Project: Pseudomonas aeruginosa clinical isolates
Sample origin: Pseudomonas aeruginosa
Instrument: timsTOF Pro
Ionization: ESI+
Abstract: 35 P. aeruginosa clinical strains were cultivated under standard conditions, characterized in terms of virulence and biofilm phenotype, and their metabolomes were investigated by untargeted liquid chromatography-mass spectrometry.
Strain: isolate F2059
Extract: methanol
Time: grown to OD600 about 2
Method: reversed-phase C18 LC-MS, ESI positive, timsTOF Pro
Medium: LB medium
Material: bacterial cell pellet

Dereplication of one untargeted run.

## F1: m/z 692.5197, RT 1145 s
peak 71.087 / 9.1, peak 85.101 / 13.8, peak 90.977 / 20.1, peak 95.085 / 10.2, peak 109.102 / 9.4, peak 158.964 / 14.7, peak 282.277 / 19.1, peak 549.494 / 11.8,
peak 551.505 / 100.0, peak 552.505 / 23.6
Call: phosphatidylethanolamine; PE 32:0; C37H74NO8P; [M+H]+.
Peak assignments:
m/z 85.101 C6H13+
m/z 95.085 C7H11+
m/z 109.102 C8H13+
m/z 551.505 C35H67O4+

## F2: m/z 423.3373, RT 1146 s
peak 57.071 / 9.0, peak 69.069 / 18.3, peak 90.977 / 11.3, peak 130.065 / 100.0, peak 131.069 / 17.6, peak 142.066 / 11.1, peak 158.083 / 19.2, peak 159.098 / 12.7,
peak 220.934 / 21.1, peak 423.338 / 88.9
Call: The ion is C28H43N2O+. Confidence 0.93.
Peak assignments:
m/z 57.071 C4H9+
m/z 69.069 C5H9+
m/z 130.065 C9H8N+
m/z 158.083 C10H10N2+•
m/z 423.338 C28H43N2O+ (precursor)

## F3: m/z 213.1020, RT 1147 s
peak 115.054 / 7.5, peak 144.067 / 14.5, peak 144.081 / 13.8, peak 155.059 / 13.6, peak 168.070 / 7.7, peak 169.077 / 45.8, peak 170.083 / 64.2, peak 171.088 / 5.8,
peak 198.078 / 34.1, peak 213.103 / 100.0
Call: C13H12N2O, seen as [M+H]+. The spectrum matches Harmine, COc1ccc2c(c1)[nH]c1c(C)nccc12 (MSI level 2). A positional isomer or stereoisomer could give the same spectrum. (Alkaloids and derivatives > Harmala alkaloids).
Peak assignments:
m/z 115.054 C9H7+
m/z 144.081 C10H10N+
m/z 169.077 C11H9N2+
m/z 170.083 C11H10N2+•
m/z 213.103 C13H13N2O+ (precursor)

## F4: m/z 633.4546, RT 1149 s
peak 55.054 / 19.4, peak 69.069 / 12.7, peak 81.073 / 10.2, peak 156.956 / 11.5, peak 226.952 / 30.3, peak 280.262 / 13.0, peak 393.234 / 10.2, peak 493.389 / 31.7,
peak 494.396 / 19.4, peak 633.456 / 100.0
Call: Unassigned.

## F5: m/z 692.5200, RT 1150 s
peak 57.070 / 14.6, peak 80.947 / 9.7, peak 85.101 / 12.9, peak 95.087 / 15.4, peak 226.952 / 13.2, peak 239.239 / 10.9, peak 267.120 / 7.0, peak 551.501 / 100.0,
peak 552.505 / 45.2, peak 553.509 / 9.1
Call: [M+H]+ of PE 32:0, C37H74NO8P (rule-based lipid annotation). Only the total of carbons and double bonds is known.
Peak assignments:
m/z 57.070 C4H9+
m/z 85.101 C6H13+

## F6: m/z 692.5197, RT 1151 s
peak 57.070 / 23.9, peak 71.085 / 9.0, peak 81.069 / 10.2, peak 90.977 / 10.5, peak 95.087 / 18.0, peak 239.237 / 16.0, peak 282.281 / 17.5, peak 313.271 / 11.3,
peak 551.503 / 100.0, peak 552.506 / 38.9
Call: Lipid: PE 32:0 (C37H74NO8P, [M+H]+).
Peak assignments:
m/z 57.070 C4H9+
m/z 71.085 C5H11+
m/z 81.069 C6H9+
m/z 239.237 C16H31O+
m/z 551.503 C35H67O4+

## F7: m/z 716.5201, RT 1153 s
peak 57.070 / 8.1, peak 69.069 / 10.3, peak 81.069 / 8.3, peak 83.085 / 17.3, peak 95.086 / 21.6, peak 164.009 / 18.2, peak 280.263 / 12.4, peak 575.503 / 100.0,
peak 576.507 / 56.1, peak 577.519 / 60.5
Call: PE 34:2, C39H74NO8P, [M+H]+; phosphatidylethanolamine by its class-specific fragments. Only the total of carbons and double bonds is known.
Peak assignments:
m/z 57.070 C4H9+
m/z 81.069 C6H9+
m/z 83.085 C6H11+
m/z 95.086 C7H11+
m/z 280.263 C18H34NO+
m/z 575.503 C37H67O4+
m/z 577.519 C37H69O4+

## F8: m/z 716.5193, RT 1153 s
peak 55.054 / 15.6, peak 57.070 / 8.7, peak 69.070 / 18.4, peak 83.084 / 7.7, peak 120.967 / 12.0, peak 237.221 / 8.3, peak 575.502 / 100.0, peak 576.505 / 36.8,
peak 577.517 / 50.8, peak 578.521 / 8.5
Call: phosphatidylethanolamine; PE 34:2; C39H74NO8P; [M+H]+. Sum composition; the individual chains are not resolved.
Peak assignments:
m/z 55.054 C4H7+
m/z 57.070 C4H9+
m/z 69.070 C5H9+
m/z 237.221 C16H29O+
m/z 575.502 C37H67O4+
m/z 577.517 C37H69O4+

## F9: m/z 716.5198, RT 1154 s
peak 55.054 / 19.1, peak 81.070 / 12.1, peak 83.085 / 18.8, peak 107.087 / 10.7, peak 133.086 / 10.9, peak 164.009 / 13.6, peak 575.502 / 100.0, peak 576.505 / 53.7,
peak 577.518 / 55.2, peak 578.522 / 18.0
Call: phosphatidylethanolamine; PE 34:2; C39H74NO8P; [M+H]+. Only the total of carbons and double bonds is known.
Peak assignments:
m/z 55.054 C4H7+
m/z 81.070 C6H9+
m/z 83.085 C6H11+
m/z 575.502 C37H67O4+
m/z 577.518 C37H69O4+

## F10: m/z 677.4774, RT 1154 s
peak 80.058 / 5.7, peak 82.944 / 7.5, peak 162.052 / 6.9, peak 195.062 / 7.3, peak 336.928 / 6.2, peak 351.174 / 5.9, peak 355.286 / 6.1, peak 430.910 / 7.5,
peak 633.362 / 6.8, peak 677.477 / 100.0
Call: Unknown.

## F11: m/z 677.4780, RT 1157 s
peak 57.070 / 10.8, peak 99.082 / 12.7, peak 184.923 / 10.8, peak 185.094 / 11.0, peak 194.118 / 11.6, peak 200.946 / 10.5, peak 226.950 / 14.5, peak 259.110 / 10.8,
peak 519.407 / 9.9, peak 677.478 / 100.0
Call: No annotation.

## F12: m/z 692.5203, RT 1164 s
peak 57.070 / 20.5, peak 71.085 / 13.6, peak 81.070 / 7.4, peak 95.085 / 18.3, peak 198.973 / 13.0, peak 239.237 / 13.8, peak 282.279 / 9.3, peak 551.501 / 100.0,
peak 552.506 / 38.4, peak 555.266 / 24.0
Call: Level 3: PE 32:0 | C37H74NO8P | [M+H]+.
Peak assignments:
m/z 57.070 C4H9+
m/z 71.085 C5H11+
m/z 81.070 C6H9+
m/z 95.085 C7H11+
m/z 239.237 C16H31O+
m/z 282.279 C18H36NO+
